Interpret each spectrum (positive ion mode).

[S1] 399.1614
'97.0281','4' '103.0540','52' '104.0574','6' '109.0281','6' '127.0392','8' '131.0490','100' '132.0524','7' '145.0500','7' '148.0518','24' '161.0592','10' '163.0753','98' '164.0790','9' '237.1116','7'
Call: The ion is C19H27O9+. Elutes at 101 s.

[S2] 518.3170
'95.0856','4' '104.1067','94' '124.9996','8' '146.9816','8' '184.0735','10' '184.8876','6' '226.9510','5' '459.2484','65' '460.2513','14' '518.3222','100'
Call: Losses: C3H9N (trimethylamine) to 459.2484. Marker ions: 104.1067 choline. Tentative: LPC 16:0 (C24H50NO7P, [M+Na]+). Compound class: lysophosphatidylcholine. Elutes at 406 s.

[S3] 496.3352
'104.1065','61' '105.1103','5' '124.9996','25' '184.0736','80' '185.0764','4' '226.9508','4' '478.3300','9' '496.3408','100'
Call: Level 3: LPC 16:0 | C24H50NO7P | [M+H]+. Branching and the place of the chain on the backbone are not determined. Elutes at 403 s.

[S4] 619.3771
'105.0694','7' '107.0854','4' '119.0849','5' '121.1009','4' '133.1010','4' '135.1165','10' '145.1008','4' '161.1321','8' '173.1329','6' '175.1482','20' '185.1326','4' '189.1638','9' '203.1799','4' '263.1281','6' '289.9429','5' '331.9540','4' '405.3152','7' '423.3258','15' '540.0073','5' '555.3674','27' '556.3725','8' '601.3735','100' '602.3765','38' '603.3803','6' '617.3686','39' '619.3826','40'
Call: Fragment formulas: 601.3735 C35H53O8+, 555.3674 C34H51O6+, 423.3258 C29H43O2+, 189.1638 C14H21+, 175.1482 C13H19+, 135.1165 C10H15+. Ion C35H55O9+, likely [M+H]+ of C35H54O9; structure open. Elutes at 301 s.

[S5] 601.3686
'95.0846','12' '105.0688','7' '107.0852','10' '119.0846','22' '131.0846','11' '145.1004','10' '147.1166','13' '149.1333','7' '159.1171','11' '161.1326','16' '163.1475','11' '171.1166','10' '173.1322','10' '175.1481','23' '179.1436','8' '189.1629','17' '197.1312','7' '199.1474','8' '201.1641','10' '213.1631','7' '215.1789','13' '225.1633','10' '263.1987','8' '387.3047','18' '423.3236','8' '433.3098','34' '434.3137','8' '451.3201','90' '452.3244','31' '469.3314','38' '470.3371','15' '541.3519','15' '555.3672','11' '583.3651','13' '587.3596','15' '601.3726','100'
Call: Fragments: 469.3314 C30H45O4+, 451.3201 C30H43O3+, 433.3098 C30H41O2+, 387.3047 C29H39+, 175.1481 C13H19+, 119.0846 C9H11+. The ion is C35H53O8+. Elutes at 299 s.
Possible structures for C35H52O8 [M+H]+ (probability): C=C(C)C1OC23OC1CC(C)C2C1(C)CCC24CC25CCC(OC2OCC(O)C(O)C2O)C(C)(C)C5CC=C4C1(C)C3O, p=10% | CC1(C)C(OC2OCC(O)C(O)C2O)CCC2(C)C1CCC1(C)C2C=CC2=C3C4(CCC(C)(OC4=O)C3(C)O)CCC21C, p=6% | something else, p=84%

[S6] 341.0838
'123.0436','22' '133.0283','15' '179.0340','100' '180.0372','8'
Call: Level 3: C15H16O9 | [M+H]+ | Esculin or isomer | O=c1ccc2cc(OC3OC(CO)C(O)C(O)C3O)c(O)cc2o1 Alternative with the same formula: Cichoriin (O=c1ccc2cc(O)c(OC3OC(CO)C(O)C(O)C3O)cc2o1). Elutes at 92 s.

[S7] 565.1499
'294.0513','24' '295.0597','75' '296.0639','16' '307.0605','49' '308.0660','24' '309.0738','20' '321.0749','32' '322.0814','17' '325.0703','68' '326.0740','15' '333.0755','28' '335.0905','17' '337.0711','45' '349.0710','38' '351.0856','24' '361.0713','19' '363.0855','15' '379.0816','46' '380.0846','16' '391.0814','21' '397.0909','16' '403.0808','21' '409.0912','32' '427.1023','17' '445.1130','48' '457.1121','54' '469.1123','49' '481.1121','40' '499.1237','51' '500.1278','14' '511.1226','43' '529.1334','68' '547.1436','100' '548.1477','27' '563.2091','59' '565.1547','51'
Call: Peaks explained: 547.1436 C26H27O13+, 529.1334 C26H25O12+, 325.0703 C18H13O6+, 295.0597 C17H11O5+. [M+H]+ of Schaftoside (C26H28O14); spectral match. O=c1cc(-c2ccc(O)cc2)oc2c(C3OCC(O)C(O)C3O)c(O)c(C3OC(CO)C(O)C(O)C3O)c(O)c12 Could also be Isoschaftoside (O=c1cc(-c2ccc(O)cc2)oc2c(C3OC(CO)C(O)C(O)C3O)c(O)c(C3OCC(O)C(O)C3O)c(O)c12). Elutes at 140 s.

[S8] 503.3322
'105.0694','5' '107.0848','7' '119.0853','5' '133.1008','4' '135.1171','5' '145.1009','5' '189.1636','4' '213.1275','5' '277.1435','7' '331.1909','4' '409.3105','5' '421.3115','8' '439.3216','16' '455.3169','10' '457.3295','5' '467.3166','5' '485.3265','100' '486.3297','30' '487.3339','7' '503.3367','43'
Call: Peaks explained: 485.3265 C30H45O5+, 277.1435 C16H21O4+, 107.0848 C8H11+, 105.0694 C8H9+. Ion C30H47O6+, likely [M+H]+ of C30H46O6; structure open. Likely class: Prenol lipids. Elutes at 349 s.

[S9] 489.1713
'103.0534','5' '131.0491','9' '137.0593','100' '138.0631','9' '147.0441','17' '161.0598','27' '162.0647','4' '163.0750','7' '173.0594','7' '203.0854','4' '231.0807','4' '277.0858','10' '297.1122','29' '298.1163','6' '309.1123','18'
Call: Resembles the [M+H-H2O]+ spectrum of Dehydrodiconiferyl alcohol 4-O-beta-D-glucopyranoside (COc1cc(C2Oc3c(OC)cc(C=CCO)cc3C2CO)ccc1OC1OC(CO)C(O)C(O)C1O, m/z 503.1912); the precursor differs by -CH2. Ion formula C25H29O10+. Treat the relationship as a lead only. Elutes at 126 s.

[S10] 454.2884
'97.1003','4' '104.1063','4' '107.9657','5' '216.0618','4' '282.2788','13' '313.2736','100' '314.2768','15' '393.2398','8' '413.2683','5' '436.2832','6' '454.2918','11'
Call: Main product ions: 393.2398 C19H38O6P+, 313.2736 C19H37O3+, 282.2788 C18H36NO+, 216.0618 C5H15NO6P+, 97.1003 C7H13+. Level 3: LPE 16:0 | C21H44NO7P | [M+H]+. Elutes at 394 s.

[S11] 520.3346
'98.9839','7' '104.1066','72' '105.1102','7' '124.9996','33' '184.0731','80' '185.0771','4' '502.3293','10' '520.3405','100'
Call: Fragments are those of a lysophosphatidylcholine. Mass fits LPC 18:2, C26H50NO7P, as [M+H]+. The chain is known only by its carbons and double bonds. Elutes at 391 s.

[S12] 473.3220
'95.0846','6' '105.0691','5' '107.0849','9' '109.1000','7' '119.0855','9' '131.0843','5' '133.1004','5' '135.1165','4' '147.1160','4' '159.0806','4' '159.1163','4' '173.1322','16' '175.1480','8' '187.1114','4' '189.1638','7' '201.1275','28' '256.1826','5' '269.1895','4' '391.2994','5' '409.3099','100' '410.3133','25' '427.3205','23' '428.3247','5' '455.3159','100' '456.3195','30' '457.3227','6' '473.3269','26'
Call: Fragments: 455.3159 C29H43O4+, 409.3099 C28H41O2+, 201.1275 C14H17O+. Ion C29H45O5+, likely [M+H]+ of C29H44O5; structure open. Elutes at 352 s.

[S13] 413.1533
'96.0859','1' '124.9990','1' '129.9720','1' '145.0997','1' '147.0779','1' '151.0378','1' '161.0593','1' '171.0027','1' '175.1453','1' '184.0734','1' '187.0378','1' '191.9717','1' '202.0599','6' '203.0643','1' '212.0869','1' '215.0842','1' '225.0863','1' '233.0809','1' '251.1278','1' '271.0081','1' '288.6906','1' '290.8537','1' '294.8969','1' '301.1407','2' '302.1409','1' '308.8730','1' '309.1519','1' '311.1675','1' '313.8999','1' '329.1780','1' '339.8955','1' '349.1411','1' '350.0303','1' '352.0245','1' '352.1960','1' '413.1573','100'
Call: The ion is C21H26NaO7+. Elutes at 197 s.

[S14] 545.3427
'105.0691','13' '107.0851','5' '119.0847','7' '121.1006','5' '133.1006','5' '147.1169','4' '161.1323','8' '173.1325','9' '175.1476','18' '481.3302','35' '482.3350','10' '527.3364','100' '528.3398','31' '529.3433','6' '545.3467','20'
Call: Ion C32H49O7+, likely [M+H]+ of C32H48O7; structure open. Elutes at 325 s.

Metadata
Source: Doronicum excebrum
Acquired on: maXis
Preparation in this study: Freeze-dried plant material extracted with methanol three times; analysed on a maXis qTOF mass spectrometer.
Sample metadata: material: root; extract: methanol; method: maXis qTOF
Dataset: Doronicum excebrum aerial and root extracts
Accession: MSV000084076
